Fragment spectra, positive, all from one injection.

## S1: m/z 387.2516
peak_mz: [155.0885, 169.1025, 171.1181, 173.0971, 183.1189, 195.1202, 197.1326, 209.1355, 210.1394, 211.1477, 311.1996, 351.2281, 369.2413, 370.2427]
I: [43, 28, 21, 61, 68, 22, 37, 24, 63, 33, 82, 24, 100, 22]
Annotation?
Ion formula C24H35O4+; adduct and structure open. Likely class: Steroids and steroid derivatives. Estimated probability 1.00. Observed at 307 s.
Fragment ions: 169.1025 = C13H13+ | 171.1181 = C13H15+ | 173.0971 = C12H13O+ | 183.1189 = C14H15+ | 197.1326 = C15H17+ | 209.1355 = C16H17+ | 211.1477 = C16H19+ | 311.1996 = C21H27O2+ (loss of C3H8O2) | 369.2413 = C24H33O3+ (loss of H2O)
Chance of each structure: 30% 12alpha-hydroxy-3-oxochola-4,6-dien-24-oate, CC(CCC(=O)O)C1CCC2C3C=CC4=CC(=O)CCC4(C)C3CC(O)C12C as [M+H]+ | 5% 7alpha,12alpha-dihydroxy-3-oxochol-4-en-24-oate, CC(CCC(=O)O)C1CCC2C3C(O)CC4=CC(=O)CCC4(C)C3CC(O)C12C as [M+H-H2O]+ | 65% something else

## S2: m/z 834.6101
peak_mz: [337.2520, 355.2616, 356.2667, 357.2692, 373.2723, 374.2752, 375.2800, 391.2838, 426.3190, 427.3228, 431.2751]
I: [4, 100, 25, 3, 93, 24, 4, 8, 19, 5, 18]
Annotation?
Ion formula C48H84NO10+; adduct and structure open. Likely class: Steroids and steroid derivatives. Estimated probability 0.97. Observed at 300 s.
Fragment ions: 355.2616 = C24H35O2+ | 373.2723 = C24H37O3+ | 391.2838 = C24H39O4+ | 431.2751 = C33H35+

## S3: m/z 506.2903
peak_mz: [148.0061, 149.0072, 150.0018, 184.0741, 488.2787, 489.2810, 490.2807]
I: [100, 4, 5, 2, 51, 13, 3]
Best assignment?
Likely formula C26H45NO5S ([M+Na]+, ion C26H45NNaO5S+). Likely class: Steroids and steroid derivatives. Estimated probability 1.00. Observed at 319 s.
Fragment ions: 150.0018 = C7H4NOS+ | 488.2787 = C26H43NNaO4S+ (loss of H2O)
Chance of each structure for C26H45NO5S [M+Na]+: 8% CC(CCC(=O)NCCS(=O)(=O)O)C1CCC2C3C(O)CC4CCCCC4(C)C3CCC12C | 4% CC(CCC(=O)NCCS(=O)(=O)O)C1CCC2C3CCC4CC(O)CCC4(C)C3CC(C)C12 | 88% something else

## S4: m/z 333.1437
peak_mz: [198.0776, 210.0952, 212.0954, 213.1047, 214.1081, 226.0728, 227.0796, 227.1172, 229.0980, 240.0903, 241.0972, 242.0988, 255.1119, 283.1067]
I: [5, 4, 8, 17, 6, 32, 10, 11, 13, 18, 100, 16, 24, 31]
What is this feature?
Likely formula C17H20N2O5 ([M+H]+, ion C17H21N2O5+). Estimated probability 0.94. Observed at 223 s.
Fragment ions: 198.0776 = C9H12NO4+ | 213.1047 = C13H13N2O+ | 226.0728 = C10H12NO5+ | 227.1172 = C14H15N2O+ | 229.0980 = C13H13N2O2+ | 241.0972 = C14H13N2O2+ (loss of C3H8O3) | 255.1119 = C15H15N2O2+ (loss of C2H6O3) | 283.1067 = C16H15N2O3+ (loss of CH6O2)

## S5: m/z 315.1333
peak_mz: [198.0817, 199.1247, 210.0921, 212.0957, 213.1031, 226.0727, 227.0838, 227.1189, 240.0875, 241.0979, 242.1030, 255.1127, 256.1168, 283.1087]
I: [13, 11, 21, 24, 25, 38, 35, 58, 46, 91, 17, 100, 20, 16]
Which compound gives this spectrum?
Likely formula C17H18N2O4 ([M+H]+, ion C17H19N2O4+). Estimated probability 0.93. Observed at 249 s.
Fragment ions: 199.1247 = C13H15N2+ | 210.0921 = C14H12NO+ | 213.1031 = C13H13N2O+ | 227.0838 = C13H11N2O2+ (loss of C4H8O2) | 227.1189 = C14H15N2O+ (loss of C3H4O3) | 241.0979 = C14H13N2O2+ (loss of C3H6O2) | 255.1127 = C15H15N2O2+ (loss of C2H4O2) | 283.1087 = C16H15N2O3+ (loss of CH4O)

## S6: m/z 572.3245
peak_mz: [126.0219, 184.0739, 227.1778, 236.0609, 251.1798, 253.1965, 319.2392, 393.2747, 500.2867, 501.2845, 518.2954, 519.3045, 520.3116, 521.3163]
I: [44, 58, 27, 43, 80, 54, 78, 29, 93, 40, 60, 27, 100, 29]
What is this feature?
Level 3: related to the [M+H]+ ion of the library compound, CC(CCC(O)C(C)C(=O)NCCS(=O)(=O)O)C1CCC2C3C(O)CC4CC(O)CCC4(C)C3CC(O)C12C, with -H2 (-2.0157 Da). (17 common, 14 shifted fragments) So [M+H]+ of C29H49NO8S. The link is tentative. Observed at 277 s.
Fragment ions: 126.0219 = C2H8NO3S+ | 236.0609 = C8H14NO5S+ | 251.1798 = C19H23+ | 253.1965 = C19H25+ | 500.2867 = C29H42NO4S+ (loss of H8O4) | 518.2954 = C29H44NO5S+ (loss of 3 H2O)

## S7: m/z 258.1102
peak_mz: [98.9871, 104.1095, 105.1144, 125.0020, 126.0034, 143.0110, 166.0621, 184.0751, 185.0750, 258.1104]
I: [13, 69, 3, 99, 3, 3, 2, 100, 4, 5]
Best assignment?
Ion formula C8H21NO6P+; adduct and structure open. Estimated probability 1.00. Observed at 19 s.
Fragment ions: 125.0020 = C2H6O4P+ | 184.0751 = C5H15NO4P+ (loss of C3H6O2) | 258.1104 = C8H21NO6P+ (precursor)

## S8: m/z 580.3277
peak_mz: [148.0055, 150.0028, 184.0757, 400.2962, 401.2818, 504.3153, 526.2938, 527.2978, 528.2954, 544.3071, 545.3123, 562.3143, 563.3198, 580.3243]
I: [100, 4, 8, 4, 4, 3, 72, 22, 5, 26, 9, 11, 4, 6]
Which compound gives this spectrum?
Level 3: related to the [M+Na]+ ion of (((3a,7a,14a)-3,7,14-trihydroxy-24-oxocholan-24-yl)amino)ethanesulfonic acid, CC(CCC(=O)NCCS(=O)(=O)O)C1CCC2(O)C3C(O)CC4CC(O)CCC4(C)C3CCC12C, with +C3H6 (+42.0470 Da). (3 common, 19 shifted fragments) Formula C29H51NO7S, [M+Na]+. The scaffold is a hypothesis. Observed at 293 s.
Fragment ions: 562.3143 = C29H49NNaO6S+ (loss of H2O) | 580.3243 = C29H51NNaO7S+ (precursor)

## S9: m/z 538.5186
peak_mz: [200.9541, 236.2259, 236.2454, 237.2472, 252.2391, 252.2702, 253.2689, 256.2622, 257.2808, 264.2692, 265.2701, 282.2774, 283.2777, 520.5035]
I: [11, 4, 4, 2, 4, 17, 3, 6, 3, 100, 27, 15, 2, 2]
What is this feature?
Head-group and chain ions give ceramide: Cer 18:1;O2/16:0, C34H67NO3, [M+H]+. Observed at 565 s.
Fragment ions: 252.2702 = C17H34N+ | 256.2622 = C16H34NO+ | 264.2692 = C18H34N+ | 282.2774 = C18H36NO+

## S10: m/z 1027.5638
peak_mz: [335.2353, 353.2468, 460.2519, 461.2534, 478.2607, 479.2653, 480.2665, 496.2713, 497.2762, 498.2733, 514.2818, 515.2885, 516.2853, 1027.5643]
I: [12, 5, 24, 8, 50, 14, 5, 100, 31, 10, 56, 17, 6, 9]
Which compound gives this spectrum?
Ion formula C52H87N2O14S2+; adduct and structure open. Likely class: Steroids and steroid derivatives. Estimated probability 0.99. Observed at 237 s.

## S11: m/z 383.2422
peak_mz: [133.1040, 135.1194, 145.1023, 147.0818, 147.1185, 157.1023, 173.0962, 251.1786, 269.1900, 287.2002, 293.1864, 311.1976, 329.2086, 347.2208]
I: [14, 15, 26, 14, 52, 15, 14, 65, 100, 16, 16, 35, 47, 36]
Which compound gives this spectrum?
Likely formula C21H34O6 ([M+H]+, ion C21H35O6+). Estimated probability 0.92. Observed at 202 s.
Fragment ions: 145.1023 = C11H13+ | 147.0818 = C10H11O+ | 147.1185 = C11H15+ | 157.1023 = C12H13+ | 173.0962 = C12H13O+ | 251.1786 = C19H23+ | 269.1900 = C19H25O+ | 287.2002 = C19H27O2+ (loss of C2H8O4) | 347.2208 = C21H31O4+ (loss of 2 H2O)

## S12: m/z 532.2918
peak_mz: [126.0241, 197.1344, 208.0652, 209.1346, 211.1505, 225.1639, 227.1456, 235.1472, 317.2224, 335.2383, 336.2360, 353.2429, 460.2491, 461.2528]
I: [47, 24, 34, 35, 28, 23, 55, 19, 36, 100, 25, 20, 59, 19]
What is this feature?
Likely formula C26H45NO8S ([M+H]+, ion C26H46NO8S+). Estimated probability 0.96. Observed at 214 s.
Fragment ions: 126.0241 = C2H8NO3S+ | 197.1344 = C15H17+ | 208.0652 = C7H14NO4S+ | 225.1639 = C17H21+ | 235.1472 = C18H19+
Chance of each structure for C26H45NO8S [M+H]+: 4% CC(CCC(=O)NCCS(=O)(=O)O)C1CCC2(O)C3C(O)CC4CC(O)CC(O)C4(C)C3CCC12C | 3% CC(CCC(=O)NCCS(=O)(=O)O)C1CCC2C3C(O)C(O)C4CC(O)CCC4(C)C3CC(O)C12C (in silico) | 3% CC(CCC(=O)NCCS(=O)(=O)O)C1CCC2C3C(O)CC4CC(O)CC(O)C4(C)C3CC(O)C12C (in silico) | 90% something else

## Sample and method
Source given for the study: animalia
MS platform: maXis
Preparation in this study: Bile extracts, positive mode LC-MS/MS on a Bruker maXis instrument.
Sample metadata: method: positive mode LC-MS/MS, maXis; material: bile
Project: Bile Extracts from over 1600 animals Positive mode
